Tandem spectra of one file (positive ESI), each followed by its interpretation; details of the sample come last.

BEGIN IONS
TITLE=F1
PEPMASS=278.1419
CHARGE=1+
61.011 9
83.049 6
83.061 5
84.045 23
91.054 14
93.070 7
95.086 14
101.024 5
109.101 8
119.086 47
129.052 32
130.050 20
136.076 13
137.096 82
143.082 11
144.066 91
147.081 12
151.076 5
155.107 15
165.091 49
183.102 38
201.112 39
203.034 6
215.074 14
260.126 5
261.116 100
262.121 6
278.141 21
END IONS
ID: Best ion formula, uncertain: C12H24NO4S+. (p = 0.74). Retention time: 139 s.
Fragment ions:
278.141 precursor
261.116 C12H21O4S+ (loss of NH3)
215.074 C10H15O3S+ (loss of C2H9NO)
201.112 C10H17O4+ (loss of C2H7NS)
183.102 C10H15O3+ (loss of C2H9NOS)
165.091 C10H13O2+
155.107 C9H15O2+
151.076 C9H11O2+
147.081 C10H11O+
144.066 C6H10NO3+
137.096 C9H13O+
136.076 C8H10NO+
130.050 C5H8NO3+
119.086 C9H11+
109.101 C8H13+
101.024 C4H5O3+
95.086 C7H11+
93.070 C7H9+
91.054 C7H7+
84.045 C4H6NO+
83.049 C5H7O+
61.011 C2H5S+

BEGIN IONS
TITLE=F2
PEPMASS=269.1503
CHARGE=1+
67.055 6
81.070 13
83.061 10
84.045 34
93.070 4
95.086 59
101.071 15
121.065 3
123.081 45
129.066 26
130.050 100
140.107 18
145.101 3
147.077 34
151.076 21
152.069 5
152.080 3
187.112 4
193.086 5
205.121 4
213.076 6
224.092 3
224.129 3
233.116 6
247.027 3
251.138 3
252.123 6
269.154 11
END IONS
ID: C13H21N2O4+; most likely C13H20N2O4 as [M+H]+. No structure assigned. Likely class: Carboxylic acids and derivatives. (p = 0.74). Retention time: 141 s.
Fragment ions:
252.123 C13H18NO4+ (loss of NH3)
193.086 C11H13O3+ (loss of C2H8N2O)
151.076 C9H11O2+
147.077 C5H11N2O3+
140.107 C8H14NO+
130.050 C5H8NO3+
129.066 C5H9N2O2+
123.081 C8H11O+
101.071 C4H9N2O+
95.086 C7H11+
84.045 C4H6NO+
83.061 C4H7N2+
81.070 C6H9+
67.055 C5H7+

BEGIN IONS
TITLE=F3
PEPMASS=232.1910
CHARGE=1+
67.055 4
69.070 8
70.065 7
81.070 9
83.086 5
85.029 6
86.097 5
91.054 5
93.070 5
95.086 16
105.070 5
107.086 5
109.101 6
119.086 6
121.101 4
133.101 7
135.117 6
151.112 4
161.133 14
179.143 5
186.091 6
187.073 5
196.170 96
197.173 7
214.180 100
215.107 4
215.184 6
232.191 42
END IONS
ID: C12H26NO3+; most likely C12H25NO3 as [M+H]+. No structure assigned. (p = 0.81). Retention time: 142 s.
Fragment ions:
232.191 precursor
214.180 C12H24NO2+ (loss of H2O)
196.170 C12H22NO+ (loss of 2 H2O)
179.143 C12H19O+ (loss of 2 H2O + NH3)
161.133 C12H17+ (loss of H9NO3)
151.112 C10H15O+ (loss of C2H11NO2)
135.117 C10H15+ (loss of C2H11NO3)
133.101 C10H13+ (loss of C2H13NO3)
121.101 C9H13+
119.086 C9H11+
109.101 C8H13+
107.086 C8H11+
105.070 C8H9+
95.086 C7H11+
93.070 C7H9+
91.054 C7H7+
86.097 C5H12N+
85.029 C4H5O2+
83.086 C6H11+
81.070 C6H9+
70.065 C4H8N+
69.070 C5H9+
67.055 C5H7+

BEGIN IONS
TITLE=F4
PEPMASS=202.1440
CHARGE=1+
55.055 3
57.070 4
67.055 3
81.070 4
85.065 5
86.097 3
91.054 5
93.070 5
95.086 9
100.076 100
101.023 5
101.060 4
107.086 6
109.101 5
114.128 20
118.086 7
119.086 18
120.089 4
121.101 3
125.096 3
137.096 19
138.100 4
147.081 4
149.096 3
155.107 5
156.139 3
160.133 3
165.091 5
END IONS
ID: C10H20NO3+; most likely C10H19NO3 as [M+H]+. No structure assigned. (p = 0.95). Retention time: 141 s.
Fragment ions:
155.107 C9H15O2+ (loss of CH5NO)
137.096 C9H13O+ (loss of CH7NO2)
119.086 C9H11+ (loss of CH9NO3)
118.086 C5H12NO2+ (loss of C5H8O)
114.128 C7H16N+ (loss of C3H4O3)
109.101 C8H13+ (loss of C2H7NO3)
107.086 C8H11+ (loss of C2H9NO3)
101.060 C5H9O2+
101.023 C4H5O3+
100.076 C5H10NO+
95.086 C7H11+
93.070 C7H9+
91.054 C7H7+
85.065 C5H9O+

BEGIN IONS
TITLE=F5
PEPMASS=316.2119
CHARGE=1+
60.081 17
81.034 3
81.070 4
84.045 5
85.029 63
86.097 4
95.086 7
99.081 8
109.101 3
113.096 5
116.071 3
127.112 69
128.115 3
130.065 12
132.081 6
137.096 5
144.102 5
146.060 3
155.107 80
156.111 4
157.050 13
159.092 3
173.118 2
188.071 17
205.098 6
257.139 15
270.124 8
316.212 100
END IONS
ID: [M+H]+ of CAR 9:1;O, C16H29NO5 (rule-based lipid annotation). Retention time: 144 s.
Fragment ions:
316.212 precursor
257.139 C13H21O5+ (loss of C3H9N)
157.050 C7H9O4+
155.107 C9H15O2+
144.102 C7H14NO2+
137.096 C9H13O+
132.081 C9H10N+
130.065 C9H8N+
127.112 C8H15O+
116.071 C5H10NO2+
113.096 C7H13O+
109.101 C8H13+
99.081 C6H11O+
95.086 C7H11+
86.097 C5H12N+
85.029 C4H5O2+
84.045 C4H6NO+
81.070 C6H9+
60.081 C3H10N+

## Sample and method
Organism: Homo sapiens
Mass spectrometer: Q Exactive
Study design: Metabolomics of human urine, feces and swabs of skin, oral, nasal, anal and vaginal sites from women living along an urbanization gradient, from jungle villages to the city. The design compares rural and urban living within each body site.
Material: urine
Clinical group: healthy
Method: C18 positive ESI, Q Exactive
Extract: methanol
Study: Amerindians UrbanizationGradient
Keywords: feces, urine, skin, urban
MassIVE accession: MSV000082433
